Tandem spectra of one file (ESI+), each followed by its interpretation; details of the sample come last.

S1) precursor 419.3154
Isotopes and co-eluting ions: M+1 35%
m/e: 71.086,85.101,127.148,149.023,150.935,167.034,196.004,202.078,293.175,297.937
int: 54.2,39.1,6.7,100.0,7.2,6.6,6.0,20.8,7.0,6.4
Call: Composition C26H43O4+; not identified further. (p = 1.00). RT 13 s. Energy setting: 25.
Peak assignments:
293.175: C17H25O4+
167.034: C8H7O4+
149.023: C8H5O3+
127.148: C9H19+
85.101: C6H13+
71.086: C5H11+

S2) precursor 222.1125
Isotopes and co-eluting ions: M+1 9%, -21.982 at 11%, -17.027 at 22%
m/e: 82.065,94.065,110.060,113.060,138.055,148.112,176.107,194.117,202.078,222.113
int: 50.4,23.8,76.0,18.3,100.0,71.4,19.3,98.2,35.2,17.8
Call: Ion C12H16NO3+, likely [M+H]+ of C12H15NO3; structure open. (p = 0.79). RT 30 s. Energy setting: 25.
Candidates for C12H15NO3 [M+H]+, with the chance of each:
CCC(C)C1C(=O)OCc2ccc(C=O)n21 (0.24)
Cc1ccc(C=O)n1C1C(=O)OC(C)C1C (in silico) (0.03)
not listed (0.73)
Peak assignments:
222.113: C12H16NO3+ (precursor)
194.117: C11H16NO2+ loss of CO
176.107: C11H14NO+ loss of CH2O2
148.112: C10H14N+ loss of C2H2O3
138.055: C7H8NO2+ loss of C5H8O
113.060: C6H9O2+
110.060: C6H8NO+
94.065: C6H8N+
82.065: C5H8N+

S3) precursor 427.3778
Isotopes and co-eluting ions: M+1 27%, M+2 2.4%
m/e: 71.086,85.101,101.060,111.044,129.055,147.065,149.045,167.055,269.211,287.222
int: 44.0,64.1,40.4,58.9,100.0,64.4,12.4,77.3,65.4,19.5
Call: Ion C26H51O4+, likely [M+H]+ of C26H50O4; structure open. (p = 0.99). RT 48 s. Energy setting: 25.
Candidates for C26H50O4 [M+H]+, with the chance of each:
bis(8-methylnonyl) hexanedioate, CC(C)CCCCCCCOC(=O)CCCCC(=O)OCCCCCCCC(C)C (0.21)
didecyl hexanedioate, CCCCCCCCCCOC(=O)CCCCC(=O)OCCCCCCCCCC (0.05)
CC(C)CCCC(C)CCOC(=O)CCCCC(=O)OCCC(C)CCCC(C)C (in silico) (0.04)
bis(5-methyl-2-propan-2-ylhexyl) hexanedioate, CC(C)CCC(COC(=O)CCCCC(=O)OCC(CCC(C)C)C(C)C)C(C)C (0.04)
bis(2-ethyloctyl) hexanedioate, CCCCCCC(CC)COC(=O)CCCCC(=O)OCC(CC)CCCCCC (0.04)
not listed (0.62)
Peak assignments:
287.222: C16H31O4+
269.211: C16H29O3+
147.065: C6H11O4+
129.055: C6H9O3+
111.044: C6H7O2+
101.060: C5H9O2+
85.101: C6H13+
71.086: C5H11+

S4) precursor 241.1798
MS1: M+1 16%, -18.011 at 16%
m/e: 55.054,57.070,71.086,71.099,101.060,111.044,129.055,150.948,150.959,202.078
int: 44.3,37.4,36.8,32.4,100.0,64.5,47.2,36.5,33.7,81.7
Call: Composition C14H25O3+; not identified further. This ion alone may not settle the call. (p = 0.97). RT 57 s. Energy setting: 25.
Peak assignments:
129.055: C6H9O3+
111.044: C6H7O2+
101.060: C5H9O2+
71.086: C5H11+
57.070: C4H9+
55.054: C4H7+

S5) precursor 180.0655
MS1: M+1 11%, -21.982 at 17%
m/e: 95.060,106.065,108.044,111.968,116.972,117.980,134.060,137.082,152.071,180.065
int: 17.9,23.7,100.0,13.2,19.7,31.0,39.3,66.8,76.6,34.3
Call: Composition C9H10NO3+; not identified further. (p = 1.00). RT 66 s. Energy setting: 25.
Candidates, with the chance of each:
2-[2-formyl-5-(hydroxymethyl)pyrrol-1-yl]propanoic acid, CC(C(=O)O)n1c(C=O)ccc1CO as [M+H-H2O]+ (in silico) (0.13)
CC1C(=O)OCc2ccc(C=O)n21 as [M+H]+ (0.11)
not listed (0.76)
Peak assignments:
180.065: C9H10NO3+ (precursor)
152.071: C8H10NO2+ loss of CO
134.060: C8H8NO+ loss of CH2O2
108.044: C6H6NO+ loss of C3H4O2
106.065: C7H8N+ loss of C2H2O3

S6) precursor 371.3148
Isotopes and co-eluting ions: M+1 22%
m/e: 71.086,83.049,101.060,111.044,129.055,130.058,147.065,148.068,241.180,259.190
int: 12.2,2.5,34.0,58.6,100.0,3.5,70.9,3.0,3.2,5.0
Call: C22H42O4, seen as [M+H]+. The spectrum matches Di(2-ethylhexyl) adipate, CCCCC(CC)COC(=O)CCCCC(=O)OCC(CC)CCCC (MSI level 2). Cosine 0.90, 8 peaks. RT 75 s. Energy setting: 25.
Peak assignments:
259.190: C14H27O4+ from *OC(=O)CCCCC(=O)OCC(CC)CCCC
241.180: C14H25O3+ from *C(=O)CCCCC(=O)OCC(CC)CCCC
147.065: C6H11O4+
129.055: C6H9O3+
111.044: C6H7O2+
101.060: C5H9O2+
83.049: C5H7O+
71.086: C5H11+

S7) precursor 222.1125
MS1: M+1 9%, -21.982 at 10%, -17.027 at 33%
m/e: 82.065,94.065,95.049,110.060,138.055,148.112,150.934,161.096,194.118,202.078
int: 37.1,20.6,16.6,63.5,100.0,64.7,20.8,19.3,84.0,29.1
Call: Ion C12H16NO3+, likely [M+H]+ of C12H15NO3; structure open. (p = 0.77). RT 76 s. Energy setting: 25.
Candidates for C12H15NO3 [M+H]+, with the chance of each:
CCC(C)C1C(=O)OCc2ccc(C=O)n21 (0.23)
Cc1ccc(C=O)n1C1C(=O)OC(C)C1C (in silico) (0.03)
not listed (0.74)
Peak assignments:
194.118: C11H16NO2+ loss of CO
161.096: C11H13O+ loss of CH3NO2
148.112: C10H14N+ loss of C2H2O3
138.055: C7H8NO2+ loss of C5H8O
110.060: C6H8NO+
95.049: C6H7O+
94.065: C6H8N+
82.065: C5H8N+

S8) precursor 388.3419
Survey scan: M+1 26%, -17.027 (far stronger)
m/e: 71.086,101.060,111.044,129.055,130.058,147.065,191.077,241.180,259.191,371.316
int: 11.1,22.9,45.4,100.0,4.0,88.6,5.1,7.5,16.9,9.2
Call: [M+NH4]+ of C22H42O4: Di(2-ethylhexyl) adipate, CCCCC(CC)COC(=O)CCCCC(=O)OCC(CC)CCCC, or an isomer much like it. (p = 0.93). RT 94 s. Energy setting: 25.
Candidates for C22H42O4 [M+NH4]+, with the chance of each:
Di(2-ethylhexyl) adipate, CCCCC(CC)COC(=O)CCCCC(=O)OCC(CC)CCCC (0.45)
not listed (0.55)
Peak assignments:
371.316: C22H43O4+ loss of NH3
259.191: C14H27O4+
147.065: C6H11O4+
129.055: C6H9O3+
111.044: C6H7O2+
101.060: C5H9O2+
71.086: C5H11+

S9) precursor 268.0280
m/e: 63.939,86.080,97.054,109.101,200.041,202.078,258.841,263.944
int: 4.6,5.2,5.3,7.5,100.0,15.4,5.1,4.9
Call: Unassigned. RT 98 s. Energy setting: 25.

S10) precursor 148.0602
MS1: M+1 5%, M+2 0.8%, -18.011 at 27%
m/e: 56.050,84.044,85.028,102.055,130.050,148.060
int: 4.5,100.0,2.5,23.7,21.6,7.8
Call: [M+H]+ of glutamic acid (C5H9NO4); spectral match. NC(CCC(=O)O)C(=O)O. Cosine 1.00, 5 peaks. RT 108 s. Energy setting: 25.
Peak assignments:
148.060: C5H10NO4+ (precursor)
130.050: C5H8NO3+ loss of H2O
102.055: C4H8NO2+ loss of CH2O2
85.028: C4H5O2+ loss of CH5NO2
84.044: C4H6NO+ loss of CH2O2 + H2O
56.050: C3H6N+ loss of C2H4O4

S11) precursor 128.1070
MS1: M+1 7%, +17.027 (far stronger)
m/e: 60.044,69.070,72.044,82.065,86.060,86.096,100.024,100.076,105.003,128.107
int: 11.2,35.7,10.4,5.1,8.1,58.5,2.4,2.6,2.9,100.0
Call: Composition C7H14NO+; not identified further. (p = 1.00). RT 116 s. Energy setting: 25.
Peak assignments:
128.107: C7H14NO+ (precursor)
100.076: C5H10NO+ loss of C2H4
86.096: C5H12N+ loss of C2H2O
86.060: C4H8NO+ loss of C3H6
82.065: C5H8N+ loss of C2H6O
72.044: C3H6NO+ loss of C4H8
69.070: C5H9+ loss of C2H5NO
60.044: C2H6NO+ loss of C5H8

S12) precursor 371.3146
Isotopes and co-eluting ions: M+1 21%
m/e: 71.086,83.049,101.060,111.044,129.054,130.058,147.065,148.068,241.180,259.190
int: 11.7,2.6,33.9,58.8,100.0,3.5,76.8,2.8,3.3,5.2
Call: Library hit: Di(2-ethylhexyl) adipate; C22H42O4; [M+H]+; CCCCC(CC)COC(=O)CCCCC(=O)OCC(CC)CCCC. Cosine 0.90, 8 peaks. RT 116 s. Energy setting: 25.
Peak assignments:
259.190: C14H27O4+ from *OC(=O)CCCCC(=O)OCC(CC)CCCC
241.180: C14H25O3+ from *C(=O)CCCCC(=O)OCC(CC)CCCC
147.065: C6H11O4+
129.054: C6H9O3+
111.044: C6H7O2+
101.060: C5H9O2+
83.049: C5H7O+
71.086: C5H11+

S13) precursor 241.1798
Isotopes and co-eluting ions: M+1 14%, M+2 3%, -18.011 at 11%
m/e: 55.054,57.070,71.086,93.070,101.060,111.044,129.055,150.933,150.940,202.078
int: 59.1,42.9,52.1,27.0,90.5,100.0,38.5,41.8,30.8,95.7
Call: Composition C14H25O3+; not identified further. (p = 0.99). RT 144 s. Energy setting: 25.
Peak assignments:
129.055: C6H9O3+
111.044: C6H7O2+
101.060: C5H9O2+
93.070: C7H9+
71.086: C5H11+
57.070: C4H9+
55.054: C4H7+

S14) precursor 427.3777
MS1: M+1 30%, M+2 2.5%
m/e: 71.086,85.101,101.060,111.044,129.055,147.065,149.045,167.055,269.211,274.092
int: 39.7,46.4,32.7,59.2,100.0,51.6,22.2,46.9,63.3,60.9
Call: Ion C26H51O4+, likely [M+H]+ of C26H50O4; structure open. (p = 0.97). RT 148 s. Energy setting: 25.
Candidates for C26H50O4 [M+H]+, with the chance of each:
bis(8-methylnonyl) hexanedioate, CC(C)CCCCCCCOC(=O)CCCCC(=O)OCCCCCCCC(C)C (0.20)
didecyl hexanedioate, CCCCCCCCCCOC(=O)CCCCC(=O)OCCCCCCCCCC (0.05)
CC(C)CCCC(C)CCOC(=O)CCCCC(=O)OCCC(C)CCCC(C)C (in silico) (0.04)
bis(5-methyl-2-propan-2-ylhexyl) hexanedioate, CC(C)CCC(COC(=O)CCCCC(=O)OCC(CCC(C)C)C(C)C)C(C)C (0.04)
bis(2-ethyloctyl) hexanedioate, CCCCCCC(CC)COC(=O)CCCCC(=O)OCC(CC)CCCCCC (0.04)
not listed (0.63)
Peak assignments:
269.211: C16H29O3+
147.065: C6H11O4+
129.055: C6H9O3+
111.044: C6H7O2+
101.060: C5H9O2+
85.101: C6H13+
71.086: C5H11+

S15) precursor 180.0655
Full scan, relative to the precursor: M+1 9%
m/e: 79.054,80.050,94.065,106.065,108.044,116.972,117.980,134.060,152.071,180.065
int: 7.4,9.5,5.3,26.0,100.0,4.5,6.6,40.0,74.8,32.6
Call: Composition C9H10NO3+; not identified further. (p = 1.00). RT 168 s. Energy setting: 25.
Candidates, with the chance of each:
2-[2-formyl-5-(hydroxymethyl)pyrrol-1-yl]propanoic acid, CC(C(=O)O)n1c(C=O)ccc1CO as [M+H-H2O]+ (in silico) (0.17)
CC1C(=O)OCc2ccc(C=O)n21 as [M+H]+ (0.04)
not listed (0.79)
Peak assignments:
180.065: C9H10NO3+ (precursor)
152.071: C8H10NO2+ loss of CO
134.060: C8H8NO+ loss of CH2O2
108.044: C6H6NO+ loss of C3H4O2
106.065: C7H8N+ loss of C2H2O3
94.065: C6H8N+ loss of C3H2O3
80.050: C5H6N+
79.054: C6H7+

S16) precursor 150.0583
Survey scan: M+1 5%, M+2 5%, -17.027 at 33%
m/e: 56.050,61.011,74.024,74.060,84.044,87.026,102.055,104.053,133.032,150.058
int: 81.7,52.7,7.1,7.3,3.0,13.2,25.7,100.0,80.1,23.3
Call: C5H11NO2S, seen as [M+H]+. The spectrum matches Methionine, CSCCC(N)C(=O)O (MSI level 2). RT 176 s. Energy setting: 25.
Peak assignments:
150.058: C5H12NO2S+ (precursor)
133.032: C5H9O2S+ loss of NH3
104.053: C4H10NS+ loss of CH2O2
102.055: C4H8NO2+ loss of CH4S
87.026: C4H7S+ loss of CH5NO2
84.044: C4H6NO+ loss of CH6OS
74.060: C3H8NO+ loss of C2H4OS
74.024: C2H4NO2+ loss of C3H8S
61.011: C2H5S+ loss of C3H7NO2
56.050: C3H6N+ loss of C2H6O2S

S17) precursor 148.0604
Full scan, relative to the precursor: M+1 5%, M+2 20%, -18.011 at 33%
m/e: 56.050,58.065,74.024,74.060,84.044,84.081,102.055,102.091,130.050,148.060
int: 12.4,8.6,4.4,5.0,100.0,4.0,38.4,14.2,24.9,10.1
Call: C5H9NO4, seen as [M+H]+. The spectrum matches glutamic acid, NC(CCC(=O)O)C(=O)O (MSI level 2). Isomers are not excluded. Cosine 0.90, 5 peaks. RT 185 s. Energy setting: 25.
Peak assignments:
148.060: C5H10NO4+ (precursor)
130.050: C5H8NO3+ loss of H2O
102.055: C4H8NO2+ loss of CH2O2
84.044: C4H6NO+ loss of CH2O2 + H2O
56.050: C3H6N+ loss of C2H4O4

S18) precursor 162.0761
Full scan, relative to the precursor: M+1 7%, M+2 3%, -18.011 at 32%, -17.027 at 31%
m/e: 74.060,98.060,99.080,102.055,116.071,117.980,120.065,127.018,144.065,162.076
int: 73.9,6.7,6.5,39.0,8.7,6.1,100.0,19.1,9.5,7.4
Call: Ion C6H12NO4+, likely [M+H]+ of C6H11NO4; structure open. Class: Carboxylic acids and derivatives. (p = 0.98). RT 205 s. Energy setting: 25.
Candidates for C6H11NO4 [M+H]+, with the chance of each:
N-acetyl-threonine, CC(=O)NC(C(=O)O)C(C)O (0.35)
not listed (0.65)
Peak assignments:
162.076: C6H12NO4+ (precursor)
144.065: C6H10NO3+ loss of H2O
120.065: C4H10NO3+ loss of C2H2O
116.071: C5H10NO2+ loss of CH2O2
102.055: C4H8NO2+ loss of C2H4O2
98.060: C5H8NO+ loss of CH2O2 + H2O
74.060: C3H8NO+ loss of C3H4O3

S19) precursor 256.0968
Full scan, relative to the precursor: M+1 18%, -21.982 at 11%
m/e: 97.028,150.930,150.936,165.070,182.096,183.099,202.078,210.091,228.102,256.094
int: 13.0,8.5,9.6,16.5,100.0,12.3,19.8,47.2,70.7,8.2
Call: Ion C15H14NO3+, likely [M+H]+ of C15H13NO3; structure open. (p = 0.77). RT 224 s. Energy setting: 25.
Candidates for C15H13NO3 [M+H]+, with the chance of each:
O=Cc1ccc2n1C(Cc1ccccc1)C(=O)OC2 (0.16)
not listed (0.84)
Peak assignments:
256.094: C15H14NO3+ (precursor)
228.102: C14H14NO2+ loss of CO
210.091: C14H12NO+ loss of CH2O2
182.096: C13H12N+ loss of C2H2O3
165.070: C13H9+ loss of C2H5NO3
97.028: C5H5O2+

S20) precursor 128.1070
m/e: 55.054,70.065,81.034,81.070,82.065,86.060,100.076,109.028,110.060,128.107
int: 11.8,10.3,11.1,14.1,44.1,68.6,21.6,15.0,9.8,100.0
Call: Composition C7H14NO+; not identified further. (p = 1.00). RT 272 s. Energy setting: 25.
Peak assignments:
128.107: C7H14NO+ (precursor)
100.076: C5H10NO+ loss of C2H4
86.060: C4H8NO+ loss of C3H6
82.065: C5H8N+ loss of C2H6O
81.070: C6H9+ loss of CH5NO
70.065: C4H8N+ loss of C3H6O
55.054: C4H7+ loss of C3H7NO

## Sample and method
Sample origin: Homo sapiens
Mass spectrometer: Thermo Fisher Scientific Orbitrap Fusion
Extract: methanol
Clinical group: maternal vitamin D sufficient (25-D >45 ng/mL)
Material: infant stool
Sample: chromatography: Reversed phase; Phenomenex Luna C18 (100 mm x 1 mm, 3-micron, 100 angstrom Pore); sample source: Infant Stool MS Ionization; vitamin d status: High
Data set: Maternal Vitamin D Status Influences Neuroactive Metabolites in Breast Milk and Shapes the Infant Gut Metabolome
